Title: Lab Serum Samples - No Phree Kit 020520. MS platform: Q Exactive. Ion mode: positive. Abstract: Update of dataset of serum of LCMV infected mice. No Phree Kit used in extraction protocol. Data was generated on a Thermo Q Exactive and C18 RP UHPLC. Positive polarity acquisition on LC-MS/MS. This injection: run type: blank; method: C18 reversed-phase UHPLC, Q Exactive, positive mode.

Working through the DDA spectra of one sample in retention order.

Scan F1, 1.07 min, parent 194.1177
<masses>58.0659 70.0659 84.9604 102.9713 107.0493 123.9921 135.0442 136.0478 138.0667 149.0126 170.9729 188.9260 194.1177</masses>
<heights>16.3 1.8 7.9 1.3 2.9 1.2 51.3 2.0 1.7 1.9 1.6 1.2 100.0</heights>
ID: The ion is C11H16NO2+. Confidence 1.00.
Assigned peaks: 58.0659 C3H8N+ | 107.0493 C7H7O+ (loss of C4H9NO) | 135.0442 C8H7O2+ (loss of C3H9N) | 194.1177 C11H16NO2+ (precursor)
Possible structures for C11H16NO2 [M]+ (probability): (4-carboxyphenyl)methyl-trimethylazanium, C[N+](C)(C)Cc1ccc(C(=O)O)cc1 32% | (3-carboxyphenyl)methyl-trimethylazanium, C[N+](C)(C)Cc1cccc(C(=O)O)c1 5% | none of these 63%

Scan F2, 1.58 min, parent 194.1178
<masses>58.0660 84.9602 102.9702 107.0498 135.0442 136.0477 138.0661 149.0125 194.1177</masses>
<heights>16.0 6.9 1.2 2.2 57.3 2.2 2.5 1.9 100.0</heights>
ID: The ion is C11H16NO2+. Confidence 1.00.
Assigned peaks: 58.0660 C3H8N+ | 135.0442 C8H7O2+ (loss of C3H9N) | 194.1177 C11H16NO2+ (precursor)
Possible structures for C11H16NO2 [M]+ (probability): (4-carboxyphenyl)methyl-trimethylazanium, C[N+](C)(C)Cc1ccc(C(=O)O)cc1 32% | (3-carboxyphenyl)methyl-trimethylazanium, C[N+](C)(C)Cc1cccc(C(=O)O)c1 5% | none of these 63%

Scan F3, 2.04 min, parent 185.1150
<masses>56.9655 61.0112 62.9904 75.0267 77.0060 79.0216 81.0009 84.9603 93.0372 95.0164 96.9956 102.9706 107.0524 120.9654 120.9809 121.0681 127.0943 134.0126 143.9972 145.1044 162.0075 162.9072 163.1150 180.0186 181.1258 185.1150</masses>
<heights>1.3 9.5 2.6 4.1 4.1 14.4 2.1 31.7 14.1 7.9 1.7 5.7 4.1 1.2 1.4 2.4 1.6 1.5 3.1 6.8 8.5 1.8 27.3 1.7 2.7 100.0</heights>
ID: No confident match or formula.

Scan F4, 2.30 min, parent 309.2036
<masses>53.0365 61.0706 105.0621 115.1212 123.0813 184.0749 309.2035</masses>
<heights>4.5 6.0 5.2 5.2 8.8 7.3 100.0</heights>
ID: Unknown.

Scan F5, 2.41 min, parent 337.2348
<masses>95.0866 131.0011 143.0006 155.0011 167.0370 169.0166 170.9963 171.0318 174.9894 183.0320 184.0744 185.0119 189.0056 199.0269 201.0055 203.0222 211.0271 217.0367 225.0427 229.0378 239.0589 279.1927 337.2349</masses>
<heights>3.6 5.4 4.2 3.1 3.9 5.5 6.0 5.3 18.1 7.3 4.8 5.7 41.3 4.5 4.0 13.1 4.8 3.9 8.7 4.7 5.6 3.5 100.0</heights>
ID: No annotation.

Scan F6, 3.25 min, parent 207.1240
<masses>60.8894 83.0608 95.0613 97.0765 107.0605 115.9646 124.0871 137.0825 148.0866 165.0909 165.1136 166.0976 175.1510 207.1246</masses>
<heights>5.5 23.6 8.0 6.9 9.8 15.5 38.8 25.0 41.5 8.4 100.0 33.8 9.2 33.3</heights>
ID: The ion is C10H15N4O+. Confidence 0.95.
Assigned peaks: 83.0608 C4H7N2+ | 95.0613 C5H7N2+ | 97.0765 C5H9N2+ | 107.0605 C6H7N2+ | 124.0871 C6H10N3+ (loss of C4H5NO) | 137.0825 C6H9N4+ (loss of C4H6O) | 148.0866 C8H10N3+ (loss of C2H5NO) | 165.1136 C8H13N4+ (loss of C2H2O) | 166.0976 C8H12N3O+ (loss of C2H3N) | 207.1246 C10H15N4O+ (precursor)

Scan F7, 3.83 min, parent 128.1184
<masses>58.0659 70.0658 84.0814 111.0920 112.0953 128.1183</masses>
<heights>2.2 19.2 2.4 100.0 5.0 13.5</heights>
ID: The ion is C6H14N3+. Confidence 1.00.
Assigned peaks: 70.0658 C4H8N+ (loss of C2H6N2) | 111.0920 C6H11N2+ (loss of NH3) | 128.1183 C6H14N3+ (precursor)
Possible structures for C6H13N3 [M+H]+ (probability): (2-methyl-1,4,5,6-tetrahydropyrimidin-6-yl)methanamine, CC1=NCCC(CN)N1 6% | 3-(3-aminopropylamino)propanenitrile, N#CCCNCCCN 6% | none of these 88%

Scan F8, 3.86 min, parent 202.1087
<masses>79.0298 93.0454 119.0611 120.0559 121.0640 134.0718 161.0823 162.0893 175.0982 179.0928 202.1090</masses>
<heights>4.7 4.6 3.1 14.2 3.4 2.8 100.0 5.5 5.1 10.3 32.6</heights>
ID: The ion is C10H12N5+. Confidence 0.99.
Assigned peaks: 79.0298 C4H3N2+ | 93.0454 C5H5N2+ | 120.0559 C6H6N3+ (loss of C4H6N2) | 161.0823 C8H9N4+ (loss of C2H3N) | 175.0982 C9H11N4+ (loss of HCN) | 202.1090 C10H12N5+ (precursor)

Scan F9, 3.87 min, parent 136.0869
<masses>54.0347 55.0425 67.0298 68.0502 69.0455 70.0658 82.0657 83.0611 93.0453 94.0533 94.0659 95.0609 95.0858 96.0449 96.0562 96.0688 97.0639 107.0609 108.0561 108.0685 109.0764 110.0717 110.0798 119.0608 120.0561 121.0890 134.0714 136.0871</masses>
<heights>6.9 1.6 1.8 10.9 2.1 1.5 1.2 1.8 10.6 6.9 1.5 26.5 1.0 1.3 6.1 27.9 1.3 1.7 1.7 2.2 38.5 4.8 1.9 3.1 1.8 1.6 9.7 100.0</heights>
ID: The ion is C7H10N3+. Confidence 1.00.
Assigned peaks: 54.0347 C3H4N+ (loss of C4H6N2) | 67.0298 C3H3N2+ (loss of C4H7N) | 68.0502 C4H6N+ (loss of C3H4N2) | 69.0455 C3H5N2+ (loss of C4H5N) | 83.0611 C4H7N2+ (loss of C3H3N) | 93.0453 C5H5N2+ (loss of C2H5N) | 94.0533 C5H6N2+• | 95.0609 C5H7N2+ (loss of C2H3N) | 96.0562 C4H6N3+ (loss of C3H4) | 107.0609 C6H7N2+ (loss of CH3N) | 108.0561 C5H6N3+ (loss of C2H4) | 109.0764 C6H9N2+ (loss of HCN) | 110.0717 C5H8N3+ (loss of C2H2) | 119.0608 C7H7N2+ (loss of NH3) | 120.0561 C6H6N3+ (loss of CH4) | 136.0871 C7H10N3+ (precursor)

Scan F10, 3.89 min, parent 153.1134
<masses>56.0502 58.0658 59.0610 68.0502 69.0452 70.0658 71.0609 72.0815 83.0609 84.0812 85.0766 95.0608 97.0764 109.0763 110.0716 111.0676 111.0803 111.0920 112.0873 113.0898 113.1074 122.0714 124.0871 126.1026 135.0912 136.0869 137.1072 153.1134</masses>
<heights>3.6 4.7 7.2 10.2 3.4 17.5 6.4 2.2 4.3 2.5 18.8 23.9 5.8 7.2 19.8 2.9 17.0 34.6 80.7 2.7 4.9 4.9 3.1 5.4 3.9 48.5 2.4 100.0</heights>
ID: The ion is C7H13N4+. Confidence 1.00.
Assigned peaks: 56.0502 C3H6N+ (loss of C4H7N3) | 58.0658 C3H8N+ (loss of C4H5N3) | 59.0610 C2H7N2+ (loss of C5H6N2) | 68.0502 C4H6N+ (loss of C3H7N3) | 69.0452 C3H5N2+ (loss of C4H8N2) | 70.0658 C4H8N+ (loss of C3H5N3) | 71.0609 C3H7N2+ (loss of C4H6N2) | 83.0609 C4H7N2+ (loss of C3H6N2) | 85.0766 C4H9N2+ (loss of C3H4N2) | 95.0608 C5H7N2+ (loss of C2H6N2) | 97.0764 C5H9N2+ (loss of C2H4N2) | 109.0763 C6H9N2+ (loss of CH4N2) | 110.0716 C5H8N3+ (loss of C2H5N) | 111.0920 C6H11N2+ (loss of CH2N2) | 112.0873 C5H10N3+ (loss of C2H3N) | 113.1074 C6H13N2+ (loss of CN2) | 122.0714 C6H8N3+ (loss of CH5N) | 126.1026 C6H12N3+ (loss of HCN) | 136.0869 C7H10N3+ (loss of NH3) | 153.1134 C7H13N4+ (precursor)

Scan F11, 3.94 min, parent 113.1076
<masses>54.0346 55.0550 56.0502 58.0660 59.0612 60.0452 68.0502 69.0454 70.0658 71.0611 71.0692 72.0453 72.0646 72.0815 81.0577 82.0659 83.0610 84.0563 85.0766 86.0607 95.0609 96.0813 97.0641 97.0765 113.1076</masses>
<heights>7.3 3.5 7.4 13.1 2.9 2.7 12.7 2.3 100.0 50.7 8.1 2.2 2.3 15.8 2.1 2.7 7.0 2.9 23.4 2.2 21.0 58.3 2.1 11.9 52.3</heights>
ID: Ion C6H13N2+, likely [M+H]+ of C6H12N2; structure open. Confidence 0.93.
Assigned peaks: 54.0346 C3H4N+ (loss of C3H9N) | 56.0502 C3H6N+ (loss of C3H7N) | 58.0660 C3H8N+ (loss of C3H5N) | 68.0502 C4H6N+ (loss of C2H7N) | 70.0658 C4H8N+ (loss of C2H5N) | 71.0611 C3H7N2+ (loss of C3H6) | 72.0815 C4H10N+ (loss of C2H3N) | 83.0610 C4H7N2+ (loss of C2H6) | 85.0766 C4H9N2+ (loss of C2H4) | 96.0813 C6H10N+ (loss of NH3) | 97.0765 C5H9N2+ (loss of CH4) | 113.1076 C6H13N2+ (precursor)

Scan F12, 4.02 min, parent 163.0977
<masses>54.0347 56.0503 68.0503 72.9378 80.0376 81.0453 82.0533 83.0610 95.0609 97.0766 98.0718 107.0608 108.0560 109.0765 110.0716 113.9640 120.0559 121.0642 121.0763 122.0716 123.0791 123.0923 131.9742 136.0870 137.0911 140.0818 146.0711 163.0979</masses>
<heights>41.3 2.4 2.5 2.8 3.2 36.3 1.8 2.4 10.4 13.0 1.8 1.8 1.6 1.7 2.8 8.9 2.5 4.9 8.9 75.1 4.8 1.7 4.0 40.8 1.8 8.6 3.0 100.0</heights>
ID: The ion is C8H11N4+. Confidence 1.00.
Assigned peaks: 54.0347 C3H4N+ | 81.0453 C4H5N2+ (loss of C4H6N2) | 95.0609 C5H7N2+ (loss of C3H4N2) | 97.0766 C5H9N2+ (loss of C3H2N2) | 121.0763 C7H9N2+ (loss of CH2N2) | 122.0716 C6H8N3+ (loss of C2H3N) | 136.0870 C7H10N3+ (loss of HCN) | 146.0711 C8H8N3+ (loss of NH3) | 163.0979 C8H11N4+ (precursor)

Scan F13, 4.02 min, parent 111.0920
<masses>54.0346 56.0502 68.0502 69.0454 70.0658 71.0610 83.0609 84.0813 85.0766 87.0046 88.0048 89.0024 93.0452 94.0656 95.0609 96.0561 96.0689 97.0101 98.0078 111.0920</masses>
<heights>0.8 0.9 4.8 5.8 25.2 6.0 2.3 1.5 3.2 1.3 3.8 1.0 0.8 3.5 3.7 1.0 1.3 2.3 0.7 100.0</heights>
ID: The ion is C6H11N2+. Confidence 1.00.
Assigned peaks: 68.0502 C4H6N+ (loss of C2H5N) | 69.0454 C3H5N2+ (loss of C3H6) | 70.0658 C4H8N+ (loss of C2H3N) | 71.0610 C3H7N2+ (loss of C3H4) | 83.0609 C4H7N2+ (loss of C2H4) | 84.0813 C5H10N+ (loss of HCN) | 85.0766 C4H9N2+ (loss of C2H2) | 94.0656 C6H8N+ (loss of NH3) | 95.0609 C5H7N2+ (loss of CH4) | 111.0920 C6H11N2+ (precursor)

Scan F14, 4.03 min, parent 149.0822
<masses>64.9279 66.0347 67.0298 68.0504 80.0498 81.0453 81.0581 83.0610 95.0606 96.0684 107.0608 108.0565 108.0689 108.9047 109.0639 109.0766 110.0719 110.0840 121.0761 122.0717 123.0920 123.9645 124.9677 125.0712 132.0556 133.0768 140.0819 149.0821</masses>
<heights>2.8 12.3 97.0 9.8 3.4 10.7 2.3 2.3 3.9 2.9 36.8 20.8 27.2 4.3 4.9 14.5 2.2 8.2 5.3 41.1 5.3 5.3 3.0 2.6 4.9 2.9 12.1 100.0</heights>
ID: The ion is C7H9N4+. Confidence 1.00.
Assigned peaks: 66.0347 C4H4N+ (loss of C3H5N3) | 67.0298 C3H3N2+ (loss of C4H6N2) | 68.0504 C4H6N+ (loss of C3H3N3) | 81.0453 C4H5N2+ (loss of C3H4N2) | 95.0606 C5H7N2+ (loss of C2H2N2) | 107.0608 C6H7N2+ (loss of CH2N2) | 108.0565 C5H6N3+ (loss of C2H3N) | 108.0689 C6H8N2+• | 109.0766 C6H9N2+ (loss of CN2) | 122.0717 C6H8N3+ (loss of HCN) | 132.0556 C7H6N3+ (loss of NH3) | 149.0821 C7H9N4+ (precursor)

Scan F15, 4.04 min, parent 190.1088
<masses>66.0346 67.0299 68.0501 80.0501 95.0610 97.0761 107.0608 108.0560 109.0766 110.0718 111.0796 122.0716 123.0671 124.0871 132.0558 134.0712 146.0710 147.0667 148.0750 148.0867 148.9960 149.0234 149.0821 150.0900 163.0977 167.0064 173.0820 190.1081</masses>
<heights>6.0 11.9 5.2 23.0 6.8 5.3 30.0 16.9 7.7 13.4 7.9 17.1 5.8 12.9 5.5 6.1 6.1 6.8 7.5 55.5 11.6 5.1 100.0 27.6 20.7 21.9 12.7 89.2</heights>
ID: The ion is C9H12N5+. Confidence 0.97.
Assigned peaks: 66.0346 C4H4N+ | 67.0299 C3H3N2+ | 68.0501 C4H6N+ | 80.0501 C5H6N+ | 95.0610 C5H7N2+ (loss of C4H5N3) | 97.0761 C5H9N2+ (loss of C4H3N3) | 107.0608 C6H7N2+ (loss of C3H5N3) | 108.0560 C5H6N3+ (loss of C4H6N2) | 109.0766 C6H9N2+ (loss of C3H3N3) | 110.0718 C5H8N3+ (loss of C4H4N2) | 122.0716 C6H8N3+ (loss of C3H4N2) | 123.0671 C5H7N4+ (loss of C4H5N) | 124.0871 C6H10N3+ (loss of C3H2N2) | 132.0558 C7H6N3+ (loss of C2H6N2) | 134.0712 C7H8N3+ (loss of C2H4N2) | 146.0710 C8H8N3+ (loss of CH4N2) | 147.0667 C7H7N4+ (loss of C2H5N) | 148.0867 C8H10N3+ (loss of CH2N2) | 149.0821 C7H9N4+ (loss of C2H3N) | 150.0900 C7H10N4+• | 163.0977 C8H11N4+ (loss of HCN) | 173.0820 C9H9N4+ (loss of NH3) | 190.1081 C9H12N5+ (precursor)

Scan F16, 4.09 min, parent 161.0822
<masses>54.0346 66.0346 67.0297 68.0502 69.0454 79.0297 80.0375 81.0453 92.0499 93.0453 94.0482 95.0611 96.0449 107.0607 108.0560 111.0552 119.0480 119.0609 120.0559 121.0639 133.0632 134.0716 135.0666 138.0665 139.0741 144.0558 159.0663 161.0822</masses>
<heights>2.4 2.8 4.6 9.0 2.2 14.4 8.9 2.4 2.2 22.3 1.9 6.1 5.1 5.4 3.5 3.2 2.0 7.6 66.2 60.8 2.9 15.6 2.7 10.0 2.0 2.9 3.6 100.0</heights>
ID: The ion is C8H9N4+. Confidence 1.00.
Assigned peaks: 66.0346 C4H4N+ (loss of C4H5N3) | 67.0297 C3H3N2+ (loss of C5H6N2) | 68.0502 C4H6N+ (loss of C4H3N3) | 79.0297 C4H3N2+ (loss of C4H6N2) | 80.0375 C4H4N2+• | 93.0453 C5H5N2+ (loss of C3H4N2) | 95.0611 C5H7N2+ (loss of C3H2N2) | 107.0607 C6H7N2+ (loss of C2H2N2) | 108.0560 C5H6N3+ (loss of C3H3N) | 119.0609 C7H7N2+ (loss of CH2N2) | 120.0559 C6H6N3+ (loss of C2H3N) | 121.0639 C6H7N3+• | 134.0716 C7H8N3+ (loss of HCN) | 135.0666 C6H7N4+ (loss of C2H2) | 144.0558 C8H6N3+ (loss of NH3) | 161.0822 C8H9N4+ (precursor)

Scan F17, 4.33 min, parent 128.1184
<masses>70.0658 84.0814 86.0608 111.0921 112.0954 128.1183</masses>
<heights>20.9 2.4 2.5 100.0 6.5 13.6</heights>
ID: The ion is C6H14N3+. Confidence 1.00.
Assigned peaks: 70.0658 C4H8N+ (loss of C2H6N2) | 111.0921 C6H11N2+ (loss of NH3) | 128.1183 C6H14N3+ (precursor)
Possible structures for C6H13N3 [M+H]+ (probability): (2-methyl-1,4,5,6-tetrahydropyrimidin-6-yl)methanamine, CC1=NCCC(CN)N1 6% | 3-(3-aminopropylamino)propanenitrile, N#CCCNCCCN 6% | none of these 88%

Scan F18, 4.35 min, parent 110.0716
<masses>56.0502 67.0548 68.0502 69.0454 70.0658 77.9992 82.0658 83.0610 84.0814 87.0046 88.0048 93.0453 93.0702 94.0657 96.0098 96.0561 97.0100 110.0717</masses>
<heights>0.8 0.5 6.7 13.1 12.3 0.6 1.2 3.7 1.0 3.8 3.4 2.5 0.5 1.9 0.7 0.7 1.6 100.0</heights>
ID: The ion is C5H8N3+. Confidence 1.00.
Assigned peaks: 56.0502 C3H6N+ (loss of C2H2N2) | 68.0502 C4H6N+ (loss of CH2N2) | 69.0454 C3H5N2+ (loss of C2H3N) | 70.0658 C4H8N+ (loss of CN2) | 83.0610 C4H7N2+ (loss of HCN) | 93.0453 C5H5N2+ (loss of NH3) | 96.0561 C4H6N3+ (loss of CH2) | 110.0717 C5H8N3+ (precursor)

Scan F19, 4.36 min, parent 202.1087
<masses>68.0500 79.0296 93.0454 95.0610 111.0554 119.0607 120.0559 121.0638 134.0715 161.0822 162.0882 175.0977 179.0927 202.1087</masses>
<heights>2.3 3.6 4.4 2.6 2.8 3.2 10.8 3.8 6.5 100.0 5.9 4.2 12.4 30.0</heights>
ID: The ion is C10H12N5+. Confidence 1.00.
Assigned peaks: 93.0454 C5H5N2+ | 120.0559 C6H6N3+ (loss of C4H6N2) | 134.0715 C7H8N3+ (loss of C3H4N2) | 161.0822 C8H9N4+ (loss of C2H3N) | 175.0977 C9H11N4+ (loss of HCN) | 202.1087 C10H12N5+ (precursor)

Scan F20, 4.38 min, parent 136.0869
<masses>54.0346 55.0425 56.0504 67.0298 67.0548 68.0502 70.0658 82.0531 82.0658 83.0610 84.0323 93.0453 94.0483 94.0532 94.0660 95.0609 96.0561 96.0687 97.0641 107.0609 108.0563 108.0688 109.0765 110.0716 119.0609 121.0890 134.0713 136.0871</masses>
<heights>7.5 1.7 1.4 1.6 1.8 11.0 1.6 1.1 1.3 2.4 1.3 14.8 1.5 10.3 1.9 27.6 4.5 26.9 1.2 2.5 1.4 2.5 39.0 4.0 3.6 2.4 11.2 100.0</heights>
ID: The ion is C7H10N3+. Confidence 0.94.
Assigned peaks: 54.0346 C3H4N+ (loss of C4H6N2) | 67.0298 C3H3N2+ (loss of C4H7N) | 67.0548 C5H7+ (loss of C2H3N3) | 68.0502 C4H6N+ (loss of C3H4N2) | 70.0658 C4H8N+ (loss of C3H2N2) | 83.0610 C4H7N2+ (loss of C3H3N) | 93.0453 C5H5N2+ (loss of C2H5N) | 94.0532 C5H6N2+• | 94.0660 C6H8N+ (loss of CH2N2) | 95.0609 C5H7N2+ (loss of C2H3N) | 96.0561 C4H6N3+ (loss of C3H4) | 107.0609 C6H7N2+ (loss of CH3N) | 109.0765 C6H9N2+ (loss of HCN) | 110.0716 C5H8N3+ (loss of C2H2) | 119.0609 C7H7N2+ (loss of NH3) | 136.0871 C7H10N3+ (precursor)

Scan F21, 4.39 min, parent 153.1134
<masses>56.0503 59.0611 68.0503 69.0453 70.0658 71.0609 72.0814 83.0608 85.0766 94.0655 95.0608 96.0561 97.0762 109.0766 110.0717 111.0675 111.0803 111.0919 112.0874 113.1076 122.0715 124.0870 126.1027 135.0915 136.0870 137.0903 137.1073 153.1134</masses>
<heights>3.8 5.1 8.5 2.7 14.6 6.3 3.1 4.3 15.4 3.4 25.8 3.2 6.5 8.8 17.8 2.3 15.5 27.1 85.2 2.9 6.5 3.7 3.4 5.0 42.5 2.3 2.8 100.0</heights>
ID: The ion is C7H13N4+. Confidence 1.00.
Assigned peaks: 56.0503 C3H6N+ (loss of C4H7N3) | 59.0611 C2H7N2+ (loss of C5H6N2) | 68.0503 C4H6N+ (loss of C3H7N3) | 70.0658 C4H8N+ (loss of C3H5N3) | 71.0609 C3H7N2+ (loss of C4H6N2) | 83.0608 C4H7N2+ (loss of C3H6N2) | 85.0766 C4H9N2+ (loss of C3H4N2) | 94.0655 C6H8N+ (loss of CH5N3) | 95.0608 C5H7N2+ (loss of C2H6N2) | 97.0762 C5H9N2+ (loss of C2H4N2) | 109.0766 C6H9N2+ (loss of CH4N2) | 110.0717 C5H8N3+ (loss of C2H5N) | 111.0919 C6H11N2+ (loss of CH2N2) | 112.0874 C5H10N3+ (loss of C2H3N) | 122.0715 C6H8N3+ (loss of CH5N) | 124.0870 C6H10N3+ (loss of CH3N) | 126.1027 C6H12N3+ (loss of HCN) | 136.0870 C7H10N3+ (loss of NH3) | 153.1134 C7H13N4+ (precursor)

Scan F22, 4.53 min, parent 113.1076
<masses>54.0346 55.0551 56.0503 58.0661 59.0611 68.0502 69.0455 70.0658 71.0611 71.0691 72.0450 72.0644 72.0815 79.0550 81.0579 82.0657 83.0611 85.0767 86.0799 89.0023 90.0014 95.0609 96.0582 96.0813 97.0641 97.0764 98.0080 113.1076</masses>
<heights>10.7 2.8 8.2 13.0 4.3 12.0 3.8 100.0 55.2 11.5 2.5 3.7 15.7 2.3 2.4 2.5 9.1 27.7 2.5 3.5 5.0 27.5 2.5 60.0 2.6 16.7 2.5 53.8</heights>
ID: Ion C6H13N2+, likely [M+H]+ of C6H12N2; structure open. Confidence 0.94.
Assigned peaks: 54.0346 C3H4N+ (loss of C3H9N) | 56.0503 C3H6N+ (loss of C3H7N) | 58.0661 C3H8N+ (loss of C3H5N) | 59.0611 C2H7N2+ (loss of C4H6) | 68.0502 C4H6N+ (loss of C2H7N) | 70.0658 C4H8N+ (loss of C2H5N) | 71.0611 C3H7N2+ (loss of C3H6) | 72.0815 C4H10N+ (loss of C2H3N) | 83.0611 C4H7N2+ (loss of C2H6) | 85.0767 C4H9N2+ (loss of C2H4) | 96.0813 C6H10N+ (loss of NH3) | 97.0764 C5H9N2+ (loss of CH4) | 113.1076 C6H13N2+ (precursor)
